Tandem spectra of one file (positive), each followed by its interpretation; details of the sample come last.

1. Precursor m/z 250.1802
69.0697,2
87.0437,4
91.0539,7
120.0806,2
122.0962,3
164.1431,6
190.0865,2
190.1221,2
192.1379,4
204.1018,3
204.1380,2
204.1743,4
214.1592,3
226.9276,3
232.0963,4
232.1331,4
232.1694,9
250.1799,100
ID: Ion formula C15H24NO2+; adduct and structure open. Observed at 266 s.
Peak assignments: 250.1799 = C15H24NO2+ precursor; 232.1694 = C15H22NO+ (loss of H2O); 214.1592 = C15H20N+ (loss of 2 H2O); 204.1743 = C14H22N+ (loss of CH2O2); 204.1380 = C13H18NO+ (loss of C2H6O); 192.1379 = C12H18NO+ (loss of C3H6O); 190.1221 = C12H16NO+ (loss of C3H8O); 164.1431 = C11H18N+ (loss of C4H6O2); 122.0962 = C8H12N+ (loss of C7H12O2); 120.0806 = C8H10N+ (loss of C7H14O2); 91.0539 = C7H7+ (loss of C8H17NO2); 87.0437 = C4H7O2+ (loss of C11H17N); 69.0697 = C5H9+ (loss of C10H15NO2)

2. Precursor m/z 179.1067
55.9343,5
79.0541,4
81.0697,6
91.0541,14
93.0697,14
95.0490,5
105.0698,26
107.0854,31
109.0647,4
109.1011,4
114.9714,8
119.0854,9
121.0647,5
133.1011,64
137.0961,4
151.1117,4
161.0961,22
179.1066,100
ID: Ion formula C11H15O2+; adduct and structure open. Observed at 267 s.
Peak assignments: 179.1066 = C11H15O2+ precursor; 161.0961 = C11H13O+ (loss of H2O); 151.1117 = C10H15O+ (loss of CO); 137.0961 = C9H13O+ (loss of C2H2O); 133.1011 = C10H13+ (loss of CH2O2); 121.0647 = C8H9O+ (loss of C3H6O); 119.0854 = C9H11+ (loss of C2H4O2); 109.1011 = C8H13+ (loss of C3H2O2); 109.0647 = C7H9O+ (loss of C4H6O); 107.0854 = C8H11+ (loss of C3H4O2); 105.0698 = C8H9+ (loss of C3H6O2); 95.0490 = C6H7O+ (loss of C5H8O); 93.0697 = C7H9+ (loss of C4H6O2); 91.0541 = C7H7+ (loss of C4H8O2); 81.0697 = C6H9+ (loss of C5H6O2); 79.0541 = C6H7+ (loss of C5H8O2)

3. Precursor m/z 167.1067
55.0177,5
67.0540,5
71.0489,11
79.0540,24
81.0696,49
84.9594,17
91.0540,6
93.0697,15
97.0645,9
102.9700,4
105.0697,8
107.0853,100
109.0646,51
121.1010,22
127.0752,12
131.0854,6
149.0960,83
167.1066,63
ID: Ion formula C10H15O2+; adduct and structure open. Observed at 266 s.
Peak assignments: 167.1066 = C10H15O2+ precursor; 149.0960 = C10H13O+ (loss of H2O); 131.0854 = C10H11+ (loss of 2 H2O); 127.0752 = C7H11O2+ (loss of C3H4); 121.1010 = C9H13+ (loss of CH2O2); 109.0646 = C7H9O+ (loss of C3H6O); 107.0853 = C8H11+ (loss of C2H4O2); 105.0697 = C8H9+ (loss of C2H6O2); 97.0645 = C6H9O+ (loss of C4H6O); 93.0697 = C7H9+ (loss of C3H6O2); 91.0540 = C7H7+ (loss of C3H8O2); 81.0696 = C6H9+ (loss of C4H6O2); 79.0540 = C6H7+ (loss of C4H8O2); 71.0489 = C4H7O+ (loss of C6H8O); 67.0540 = C5H7+ (loss of C5H8O2); 55.0177 = C3H3O+ (loss of C7H12O)

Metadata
Instrument: Orbitrap Fusion Lumos
Material: algal extract
Method: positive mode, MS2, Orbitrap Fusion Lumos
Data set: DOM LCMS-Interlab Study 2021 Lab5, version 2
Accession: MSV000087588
